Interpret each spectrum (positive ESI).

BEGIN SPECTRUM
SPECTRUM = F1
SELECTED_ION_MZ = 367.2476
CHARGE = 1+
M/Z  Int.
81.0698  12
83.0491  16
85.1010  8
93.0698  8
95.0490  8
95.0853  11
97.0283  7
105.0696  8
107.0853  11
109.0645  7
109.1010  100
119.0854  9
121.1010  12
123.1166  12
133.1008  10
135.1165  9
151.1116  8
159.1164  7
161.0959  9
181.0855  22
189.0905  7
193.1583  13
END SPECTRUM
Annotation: The ion is C21H35O5+. tR 9.7 min.
Peak formulas, by exact mass: 81.0698: C6H9+; 83.0491: C5H7O+; 85.1010: C6H13+; 93.0698: C7H9+; 95.0490: C6H7O+; 95.0853: C7H11+; 97.0283: C5H5O2+; 105.0696: C8H9+; 107.0853: C8H11+; 109.0645: C7H9O+; 109.1010: C8H13+; 119.0854: C9H11+; 123.1166: C9H15+; 135.1165: C10H15+; 151.1116: C10H15O+; 159.1164: C12H15+; 161.0959: C11H13O+; 181.0855: C10H13O3+; 189.0905: C12H13O2+; 193.1583: C13H21O+

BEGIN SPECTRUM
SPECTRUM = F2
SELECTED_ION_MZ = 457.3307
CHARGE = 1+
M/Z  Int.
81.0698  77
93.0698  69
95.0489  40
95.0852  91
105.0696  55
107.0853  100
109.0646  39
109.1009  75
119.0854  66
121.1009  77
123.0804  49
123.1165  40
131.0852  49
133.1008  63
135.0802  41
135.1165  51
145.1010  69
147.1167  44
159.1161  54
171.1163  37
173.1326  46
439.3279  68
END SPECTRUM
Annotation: The ion is C29H45O4+. tR 9.7 min.
Peak formulas, by exact mass: 81.0698: C6H9+; 93.0698: C7H9+; 95.0489: C6H7O+; 95.0852: C7H11+; 105.0696: C8H9+; 107.0853: C8H11+; 109.0646: C7H9O+; 109.1009: C8H13+; 119.0854: C9H11+; 123.0804: C8H11O+; 123.1165: C9H15+; 131.0852: C10H11+; 135.0802: C9H11O+; 135.1165: C10H15+; 147.1167: C11H15+; 159.1161: C12H15+; 171.1163: C13H15+; 173.1326: C13H17+

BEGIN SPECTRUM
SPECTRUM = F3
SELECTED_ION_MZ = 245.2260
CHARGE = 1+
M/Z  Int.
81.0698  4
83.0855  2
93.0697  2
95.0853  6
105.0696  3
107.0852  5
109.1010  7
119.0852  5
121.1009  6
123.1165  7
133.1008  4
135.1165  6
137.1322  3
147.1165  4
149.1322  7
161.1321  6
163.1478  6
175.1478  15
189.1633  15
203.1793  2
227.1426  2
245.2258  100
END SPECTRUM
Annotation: The ion is C18H29+. tR 9.7 min.
Peak formulas, by exact mass: 81.0698: C6H9+; 83.0855: C6H11+; 93.0697: C7H9+; 95.0853: C7H11+; 105.0696: C8H9+; 107.0852: C8H11+; 109.1010: C8H13+; 119.0852: C9H11+; 123.1165: C9H15+; 135.1165: C10H15+; 137.1322: C10H17+; 147.1165: C11H15+; 149.1322: C11H17+; 161.1321: C12H17+; 163.1478: C12H19+; 175.1478: C13H19+; 189.1633: C14H21+; 203.1793: C15H23+; 245.2258: C18H29+ precursor

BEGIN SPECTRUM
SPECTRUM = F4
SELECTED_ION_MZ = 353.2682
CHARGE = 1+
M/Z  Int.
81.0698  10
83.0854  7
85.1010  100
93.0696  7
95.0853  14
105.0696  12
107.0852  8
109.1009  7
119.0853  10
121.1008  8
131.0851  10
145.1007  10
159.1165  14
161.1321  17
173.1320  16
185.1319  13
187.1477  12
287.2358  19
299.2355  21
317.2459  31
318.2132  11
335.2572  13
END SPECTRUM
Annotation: C21H37O4+; most likely C21H36O4 as [M+H]+. No structure assigned. tR 9.7 min.
Peak formulas, by exact mass: 81.0698: C6H9+; 83.0854: C6H11+; 85.1010: C6H13+; 93.0696: C7H9+; 95.0853: C7H11+; 105.0696: C8H9+; 107.0852: C8H11+; 109.1009: C8H13+; 119.0853: C9H11+; 131.0851: C10H11+; 159.1165: C12H15+; 161.1321: C12H17+; 173.1320: C13H17+; 185.1319: C14H17+; 187.1477: C14H19+; 287.2358: C20H31O+; 299.2355: C21H31O+; 317.2459: C21H33O2+; 335.2572: C21H35O3+

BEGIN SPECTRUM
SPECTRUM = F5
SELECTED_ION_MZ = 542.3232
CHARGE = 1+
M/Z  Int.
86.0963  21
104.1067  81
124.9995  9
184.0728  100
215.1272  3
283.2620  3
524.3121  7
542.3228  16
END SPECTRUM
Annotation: LPC 20:5, C28H48NO7P, [M+H]+; lysophosphatidylcholine by its class-specific fragments. tR 9.7 min.
Peak formulas, by exact mass: 86.0963: C5H12N+; 104.1067: C5H14NO+; 124.9995: C2H6O4P+; 184.0728: C5H15NO4P+; 524.3121: C28H47NO6P+; 542.3228: C28H49NO7P+ precursor

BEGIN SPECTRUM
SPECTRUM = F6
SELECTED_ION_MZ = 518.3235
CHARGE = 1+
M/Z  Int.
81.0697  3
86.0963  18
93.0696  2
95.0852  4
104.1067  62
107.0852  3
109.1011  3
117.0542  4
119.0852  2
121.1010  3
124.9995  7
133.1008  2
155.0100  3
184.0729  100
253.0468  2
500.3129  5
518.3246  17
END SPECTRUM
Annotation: Level 3: LPC 18:3 | C26H48NO7P | [M+H]+. tR 9.8 min.
Peak formulas, by exact mass: 86.0963: C5H12N+; 104.1067: C5H14NO+; 124.9995: C2H6O4P+; 184.0729: C5H15NO4P+; 500.3129: C26H47NO6P+; 518.3246: C26H49NO7P+ precursor

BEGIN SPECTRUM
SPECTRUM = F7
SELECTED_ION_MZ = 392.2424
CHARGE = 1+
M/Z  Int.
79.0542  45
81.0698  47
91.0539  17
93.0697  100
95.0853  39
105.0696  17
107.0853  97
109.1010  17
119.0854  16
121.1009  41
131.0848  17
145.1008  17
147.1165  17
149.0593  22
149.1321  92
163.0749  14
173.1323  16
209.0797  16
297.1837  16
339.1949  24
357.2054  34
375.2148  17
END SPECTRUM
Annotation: The ion is C22H34NO5+. tR 9.8 min.
Peak formulas, by exact mass: 79.0542: C6H7+; 81.0698: C6H9+; 91.0539: C7H7+; 93.0697: C7H9+; 95.0853: C7H11+; 105.0696: C8H9+; 107.0853: C8H11+; 109.1010: C8H13+; 119.0854: C9H11+; 131.0848: C10H11+; 147.1165: C11H15+; 149.0593: C9H9O2+; 149.1321: C11H17+; 163.0749: C10H11O2+; 173.1323: C13H17+; 209.0797: C11H13O4+; 297.1837: C20H25O2+; 339.1949: C22H27O3+; 357.2054: C22H29O4+; 375.2148: C22H31O5+

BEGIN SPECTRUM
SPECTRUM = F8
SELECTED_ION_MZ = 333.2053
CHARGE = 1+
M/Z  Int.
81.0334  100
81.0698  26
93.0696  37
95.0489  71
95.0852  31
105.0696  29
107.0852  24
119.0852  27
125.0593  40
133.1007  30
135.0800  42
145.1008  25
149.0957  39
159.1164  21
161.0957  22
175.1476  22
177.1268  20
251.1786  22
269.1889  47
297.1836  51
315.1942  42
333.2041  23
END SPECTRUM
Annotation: The ion is C20H29O4+. tR 9.8 min.
Peak formulas, by exact mass: 81.0334: C5H5O+; 81.0698: C6H9+; 93.0696: C7H9+; 95.0489: C6H7O+; 95.0852: C7H11+; 105.0696: C8H9+; 107.0852: C8H11+; 119.0852: C9H11+; 125.0593: C7H9O2+; 135.0800: C9H11O+; 149.0957: C10H13O+; 159.1164: C12H15+; 161.0957: C11H13O+; 175.1476: C13H19+; 177.1268: C12H17O+; 251.1786: C19H23+; 269.1889: C19H25O+; 297.1836: C20H25O2+; 315.1942: C20H27O3+; 333.2041: C20H29O4+ precursor
